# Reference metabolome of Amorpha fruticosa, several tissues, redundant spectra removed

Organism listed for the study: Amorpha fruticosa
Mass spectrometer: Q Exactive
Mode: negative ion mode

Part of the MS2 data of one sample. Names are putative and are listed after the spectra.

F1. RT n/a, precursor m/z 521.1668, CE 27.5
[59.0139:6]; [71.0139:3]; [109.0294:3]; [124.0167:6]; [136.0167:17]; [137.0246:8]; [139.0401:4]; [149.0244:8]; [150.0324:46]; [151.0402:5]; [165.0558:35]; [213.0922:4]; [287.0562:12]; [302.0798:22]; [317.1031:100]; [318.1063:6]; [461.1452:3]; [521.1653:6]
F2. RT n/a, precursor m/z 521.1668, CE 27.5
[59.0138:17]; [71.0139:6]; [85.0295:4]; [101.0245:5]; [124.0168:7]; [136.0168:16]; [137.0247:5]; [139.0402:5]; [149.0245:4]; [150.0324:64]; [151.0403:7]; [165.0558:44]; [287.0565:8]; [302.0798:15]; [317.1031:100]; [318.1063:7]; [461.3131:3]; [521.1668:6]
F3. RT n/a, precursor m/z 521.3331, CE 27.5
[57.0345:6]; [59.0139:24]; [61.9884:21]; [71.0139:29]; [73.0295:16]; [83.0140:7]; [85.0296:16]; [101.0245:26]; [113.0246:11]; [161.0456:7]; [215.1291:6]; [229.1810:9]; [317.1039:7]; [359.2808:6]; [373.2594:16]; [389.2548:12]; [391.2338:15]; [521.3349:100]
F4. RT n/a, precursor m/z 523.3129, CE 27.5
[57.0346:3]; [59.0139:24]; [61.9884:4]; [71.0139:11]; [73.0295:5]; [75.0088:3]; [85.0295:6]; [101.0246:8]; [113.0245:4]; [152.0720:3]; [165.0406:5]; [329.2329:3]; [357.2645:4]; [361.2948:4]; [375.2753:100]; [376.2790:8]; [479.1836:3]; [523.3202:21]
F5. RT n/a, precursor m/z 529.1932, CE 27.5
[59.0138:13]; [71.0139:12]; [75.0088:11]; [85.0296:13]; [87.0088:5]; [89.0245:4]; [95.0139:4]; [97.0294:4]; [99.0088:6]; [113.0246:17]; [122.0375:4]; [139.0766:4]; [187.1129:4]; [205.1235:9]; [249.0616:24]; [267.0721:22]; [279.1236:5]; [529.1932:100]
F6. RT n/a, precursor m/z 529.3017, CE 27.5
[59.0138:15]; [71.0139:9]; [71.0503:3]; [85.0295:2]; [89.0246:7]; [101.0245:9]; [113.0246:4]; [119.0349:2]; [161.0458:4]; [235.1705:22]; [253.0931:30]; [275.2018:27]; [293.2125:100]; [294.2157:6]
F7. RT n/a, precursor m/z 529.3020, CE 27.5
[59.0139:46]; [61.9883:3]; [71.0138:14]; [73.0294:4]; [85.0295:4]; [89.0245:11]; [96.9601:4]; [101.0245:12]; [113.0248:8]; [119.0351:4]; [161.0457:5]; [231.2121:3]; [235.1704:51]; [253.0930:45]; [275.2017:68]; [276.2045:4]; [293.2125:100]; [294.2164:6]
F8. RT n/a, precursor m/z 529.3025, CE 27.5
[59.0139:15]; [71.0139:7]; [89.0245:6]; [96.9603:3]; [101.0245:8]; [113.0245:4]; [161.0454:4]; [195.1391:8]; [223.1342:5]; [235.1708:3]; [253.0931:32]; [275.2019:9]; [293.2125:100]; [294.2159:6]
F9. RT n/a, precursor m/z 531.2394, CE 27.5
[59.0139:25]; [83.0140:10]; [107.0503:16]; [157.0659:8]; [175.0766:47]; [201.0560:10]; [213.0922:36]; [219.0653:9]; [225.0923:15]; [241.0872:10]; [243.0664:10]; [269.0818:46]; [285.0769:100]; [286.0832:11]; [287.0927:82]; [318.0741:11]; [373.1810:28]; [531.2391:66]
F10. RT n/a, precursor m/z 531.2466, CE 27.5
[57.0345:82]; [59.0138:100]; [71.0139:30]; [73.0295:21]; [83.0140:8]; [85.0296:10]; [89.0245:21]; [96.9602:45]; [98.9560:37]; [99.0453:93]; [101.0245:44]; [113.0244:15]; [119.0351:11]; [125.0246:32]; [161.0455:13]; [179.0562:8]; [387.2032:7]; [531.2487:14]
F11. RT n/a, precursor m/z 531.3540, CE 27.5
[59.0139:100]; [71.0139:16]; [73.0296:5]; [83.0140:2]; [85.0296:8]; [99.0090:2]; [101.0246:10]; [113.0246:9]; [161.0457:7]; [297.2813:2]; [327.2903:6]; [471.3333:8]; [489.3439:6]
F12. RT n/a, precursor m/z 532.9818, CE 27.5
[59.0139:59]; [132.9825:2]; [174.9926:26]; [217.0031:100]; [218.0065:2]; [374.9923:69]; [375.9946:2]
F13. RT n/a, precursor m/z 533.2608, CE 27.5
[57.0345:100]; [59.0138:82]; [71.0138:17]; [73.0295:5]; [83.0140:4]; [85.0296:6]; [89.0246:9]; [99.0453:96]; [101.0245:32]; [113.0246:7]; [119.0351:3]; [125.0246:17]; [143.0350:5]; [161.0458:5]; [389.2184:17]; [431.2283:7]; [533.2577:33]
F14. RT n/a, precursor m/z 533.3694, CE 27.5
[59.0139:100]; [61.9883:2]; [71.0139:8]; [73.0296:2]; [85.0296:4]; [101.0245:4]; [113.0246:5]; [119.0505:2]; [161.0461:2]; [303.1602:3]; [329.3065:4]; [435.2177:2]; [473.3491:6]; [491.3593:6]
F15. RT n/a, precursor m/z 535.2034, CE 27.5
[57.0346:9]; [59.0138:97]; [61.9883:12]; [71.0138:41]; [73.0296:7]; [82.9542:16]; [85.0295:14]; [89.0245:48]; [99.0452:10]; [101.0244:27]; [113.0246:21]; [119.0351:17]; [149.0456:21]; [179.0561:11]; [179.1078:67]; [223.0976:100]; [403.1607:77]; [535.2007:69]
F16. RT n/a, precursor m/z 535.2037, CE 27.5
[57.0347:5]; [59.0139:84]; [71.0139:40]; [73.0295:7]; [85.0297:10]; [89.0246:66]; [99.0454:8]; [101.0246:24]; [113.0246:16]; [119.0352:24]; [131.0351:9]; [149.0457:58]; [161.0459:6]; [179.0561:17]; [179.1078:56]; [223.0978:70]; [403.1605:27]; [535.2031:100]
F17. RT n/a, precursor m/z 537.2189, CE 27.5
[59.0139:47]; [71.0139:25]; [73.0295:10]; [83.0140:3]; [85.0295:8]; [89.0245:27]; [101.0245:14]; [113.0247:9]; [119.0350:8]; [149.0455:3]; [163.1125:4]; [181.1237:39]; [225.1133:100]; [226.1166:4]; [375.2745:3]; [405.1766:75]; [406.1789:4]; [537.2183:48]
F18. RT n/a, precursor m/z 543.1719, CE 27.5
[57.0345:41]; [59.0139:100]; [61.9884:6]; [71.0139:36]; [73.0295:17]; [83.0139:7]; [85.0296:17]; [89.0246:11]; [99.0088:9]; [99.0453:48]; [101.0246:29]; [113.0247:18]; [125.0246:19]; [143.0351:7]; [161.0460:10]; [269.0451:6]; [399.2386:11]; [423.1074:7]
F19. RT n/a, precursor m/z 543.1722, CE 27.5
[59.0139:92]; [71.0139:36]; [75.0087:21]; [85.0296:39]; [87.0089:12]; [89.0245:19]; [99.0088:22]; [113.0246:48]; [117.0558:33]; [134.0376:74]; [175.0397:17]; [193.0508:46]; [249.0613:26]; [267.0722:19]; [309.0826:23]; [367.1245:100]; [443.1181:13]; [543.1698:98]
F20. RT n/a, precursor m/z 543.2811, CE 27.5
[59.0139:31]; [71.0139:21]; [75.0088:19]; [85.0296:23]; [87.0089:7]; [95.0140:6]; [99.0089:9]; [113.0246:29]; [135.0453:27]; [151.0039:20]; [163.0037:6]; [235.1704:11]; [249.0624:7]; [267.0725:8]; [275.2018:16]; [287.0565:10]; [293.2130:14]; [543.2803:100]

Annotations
F1 (521.1668): C25H29O12-; most likely C25H30O12 as [M-H]-. No structure assigned.
Peak assignments: 521.1653 precursor; 317.1031 C17H17O6-; 302.0798 C16H14O6-•; 287.0562 C15H11O6-; 213.0922 C14H13O2-; 165.0558 C9H9O3-; 151.0402 C8H7O3-; 150.0324 C8H6O3-•; 149.0244 C8H5O3-; 137.0246 C7H5O3-; 136.0167 C7H4O3-•; 59.0139 C2H3O2-
F2 (521.1668): C25H29O12-; most likely C25H30O12 as [M-H]-. No structure assigned.
Peak assignments: 521.1668 precursor; 317.1031 C17H17O6-; 302.0798 C16H14O6-•; 287.0565 C15H11O6-; 165.0558 C9H9O3-; 151.0403 C8H7O3-; 150.0324 C8H6O3-•; 149.0245 C8H5O3-; 139.0402 C7H7O3-; 137.0247 C7H5O3-; 136.0168 C7H4O3-•; 101.0245 C4H5O3-; 71.0139 C3H3O2-; 59.0138 C2H3O2-
F3 (521.3331): The ion is C26H49O10-.
Peak assignments: 521.3349 precursor; 391.2338 C19H35O8-; 389.2548 C20H37O7-; 373.2594 C20H37O6-; 359.2808 C20H39O5-; 229.1810 C13H25O3-; 215.1291 C11H19O4-; 161.0456 C6H9O5-; 113.0246 C5H5O3-; 101.0245 C4H5O3-; 85.0296 C4H5O2-; 83.0140 C4H3O2-; 73.0295 C3H5O2-; 71.0139 C3H3O2-; 59.0139 C2H3O2-; 57.0345 C3H5O-
F4 (523.3129): C25H47O11-; most likely C25H48O11 as [M-H]-. No structure assigned.
Peak assignments: 375.2753 C20H39O6-; 357.2645 C20H37O5-; 165.0406 C5H9O6-; 113.0245 C5H5O3-; 101.0246 C4H5O3-; 85.0295 C4H5O2-; 73.0295 C3H5O2-; 71.0139 C3H3O2-; 59.0139 C2H3O2-
F5 (529.1932): The ion is C24H33O13-. Likely class: Prenol lipids.
Peak assignments: 529.1932 precursor; 279.1236 C15H19O5-; 267.0721 C9H15O9-; 249.0616 C9H13O8-; 205.1235 C13H17O2-; 187.1129 C13H15O-; 139.0766 C8H11O2-; 122.0375 C7H6O2-•; 113.0246 C5H5O3-; 99.0088 C4H3O3-; 97.0294 C5H5O2-; 95.0139 C5H3O2-; 89.0245 C3H5O3-; 87.0088 C3H3O3-; 85.0296 C4H5O2-; 75.0088 C2H3O3-; 71.0139 C3H3O2-; 59.0138 C2H3O2-
F6 (529.3017): The ion is C27H45O10-. Likely class: Fatty Acyls.
Peak assignments: 293.2125 C18H29O3-; 275.2018 C18H27O2-; 253.0931 C9H17O8-; 235.1705 C15H23O2-; 113.0246 C5H5O3-; 101.0245 C4H5O3-; 89.0246 C3H5O3-; 71.0139 C3H3O2-; 59.0138 C2H3O2-
F7 (529.3020): The ion is C27H45O10-.
Peak assignments: 293.2125 C18H29O3-; 275.2017 C18H27O2-; 253.0930 C9H17O8-; 235.1704 C15H23O2-; 161.0457 C6H9O5-; 119.0351 C4H7O4-; 113.0248 C5H5O3-; 101.0245 C4H5O3-; 89.0245 C3H5O3-; 71.0138 C3H3O2-; 59.0139 C2H3O2-
F8 (529.3025): The ion is C27H45O10-. Likely class: Fatty Acyls.
Peak assignments: 293.2125 C18H29O3-; 275.2019 C18H27O2-; 253.0931 C9H17O8-; 223.1342 C13H19O3-; 195.1391 C12H19O2-; 113.0245 C5H5O3-; 101.0245 C4H5O3-; 89.0245 C3H5O3-; 71.0139 C3H3O2-; 59.0139 C2H3O2-
F9 (531.2394): C32H35O7-; most likely C32H36O7 as [M-H]-. No structure assigned.
Peak assignments: 531.2391 precursor; 373.1810 C25H25O3-; 318.0741 C16H14O7-•; 287.0927 C16H15O5-; 285.0769 C16H13O5-; 269.0818 C16H13O4-; 243.0664 C14H11O4-; 241.0872 C15H13O3-; 225.0923 C15H13O2-; 213.0922 C14H13O2-; 201.0560 C12H9O3-; 175.0766 C11H11O2-; 157.0659 C11H9O-; 107.0503 C7H7O-; 83.0140 C4H3O2-; 59.0139 C2H3O2-
F10 (531.2466): C25H39O12-; most likely C25H40O12 as [M-H]-. No structure assigned. Likely class: Saccharolipids.
Peak assignments: 531.2487 precursor; 387.2032 C19H31O8-; 179.0562 C6H11O6-; 161.0455 C6H9O5-; 125.0246 C6H5O3-; 119.0351 C4H7O4-; 113.0244 C5H5O3-; 101.0245 C4H5O3-; 99.0453 C5H7O2-; 89.0245 C3H5O3-; 85.0296 C4H5O2-; 83.0140 C4H3O2-; 73.0295 C3H5O2-; 71.0139 C3H3O2-; 59.0138 C2H3O2-; 57.0345 C3H5O-
F11 (531.3540): C28H51O9-; most likely C28H52O9 as [M-H]-. No structure assigned.
Peak assignments: 489.3439 C26H49O8- (loss of C2H2O); 471.3333 C26H47O7- (loss of C2H4O2); 327.2903 C20H39O3-; 161.0457 C6H9O5-; 113.0246 C5H5O3-; 101.0246 C4H5O3-; 85.0296 C4H5O2-; 73.0296 C3H5O2-; 71.0139 C3H3O2-; 59.0139 C2H3O2-
F12 (532.9818): No confident match or formula.
F13 (533.2608): C25H41O12-; most likely C25H42O12 as [M-H]-. No structure assigned.
Peak assignments: 533.2577 precursor; 431.2283 C21H35O9-; 389.2184 C19H33O8-; 161.0458 C6H9O5-; 143.0350 C6H7O4-; 125.0246 C6H5O3-; 113.0246 C5H5O3-; 101.0245 C4H5O3-; 99.0453 C5H7O2-; 89.0246 C3H5O3-; 85.0296 C4H5O2-; 73.0295 C3H5O2-; 71.0138 C3H3O2-; 59.0138 C2H3O2-; 57.0345 C3H5O-
F14 (533.3694): C28H53O9-; most likely C28H54O9 as [M-H]-. No structure assigned. Likely class: Glycerolipids.
Possible structures for C28H54O9 [M-H]- (probability): CCCCCCCCCCCCCCCCCOCC(O)COC1OC(CO)C(O)C(OC(C)=O)C1O (in silico) (5%); CCCCCCCCCCCCCCCCCOCC(O)COC1OC(COC(C)=O)C(O)C(O)C1O (in silico) (4%); something else (91%)
Peak assignments: 491.3593 C26H51O8- (loss of C2H2O); 473.3491 C26H49O7- (loss of C2H4O2); 329.3065 C20H41O3-; 113.0246 C5H5O3-; 101.0245 C4H5O3-; 85.0296 C4H5O2-; 71.0139 C3H3O2-; 59.0139 C2H3O2-
F15 (535.2034): No annotation.
F16 (535.2037): The ion is C23H35O14-.
Peak assignments: 535.2031 precursor; 403.1605 C18H27O10-; 223.0978 C12H15O4-; 179.1078 C11H15O2-; 179.0561 C6H11O6-; 161.0459 C6H9O5-; 149.0457 C5H9O5-; 131.0351 C5H7O4-; 119.0352 C4H7O4-; 113.0246 C5H5O3-; 101.0246 C4H5O3-; 99.0454 C5H7O2-; 89.0246 C3H5O3-; 85.0297 C4H5O2-; 73.0295 C3H5O2-; 71.0139 C3H3O2-; 59.0139 C2H3O2-; 57.0347 C3H5O-
F17 (537.2189): The ion is C23H37O14-.
Peak assignments: 537.2183 precursor; 405.1766 C18H29O10-; 225.1133 C12H17O4-; 181.1237 C11H17O2-; 163.1125 C11H15O-; 119.0350 C4H7O4-; 113.0247 C5H5O3-; 101.0245 C4H5O3-; 89.0245 C3H5O3-; 85.0295 C4H5O2-; 73.0295 C3H5O2-; 71.0139 C3H3O2-; 59.0139 C2H3O2-
F18 (543.1719): C24H31O14-; most likely C24H32O14 as [M-H]-. No structure assigned.
Peak assignments: 269.0451 C15H9O5-; 161.0460 C6H9O5-; 143.0351 C6H7O4-; 125.0246 C6H5O3-; 113.0247 C5H5O3-; 101.0246 C4H5O3-; 99.0453 C5H7O2-; 99.0088 C4H3O3-; 89.0246 C3H5O3-; 85.0296 C4H5O2-; 83.0139 C4H3O2-; 73.0295 C3H5O2-; 71.0139 C3H3O2-; 59.0139 C2H3O2-; 57.0345 C3H5O-
F19 (543.1722): The ion is C24H31O14-.
Peak assignments: 543.1698 precursor; 367.1245 C14H23O11-; 309.0826 C11H17O10-; 267.0722 C9H15O9-; 249.0613 C9H13O8-; 193.0508 C10H9O4-; 175.0397 C10H7O3-; 134.0376 C8H6O2-•; 117.0558 C5H9O3-; 113.0246 C5H5O3-; 99.0088 C4H3O3-; 89.0245 C3H5O3-; 87.0089 C3H3O3-; 85.0296 C4H5O2-; 75.0087 C2H3O3-; 71.0139 C3H3O2-; 59.0139 C2H3O2-
F20 (543.2811): The ion is C27H43O11-.
Peak assignments: 543.2803 precursor; 293.2130 C18H29O3-; 287.0565 C15H11O6-; 275.2018 C18H27O2-; 267.0725 C9H15O9-; 249.0624 C9H13O8-; 235.1704 C15H23O2-; 135.0453 C8H7O2-; 113.0246 C5H5O3-; 99.0089 C4H3O3-; 95.0140 C5H3O2-; 87.0089 C3H3O3-; 85.0296 C4H5O2-; 75.0088 C2H3O3-; 71.0139 C3H3O2-; 59.0139 C2H3O2-
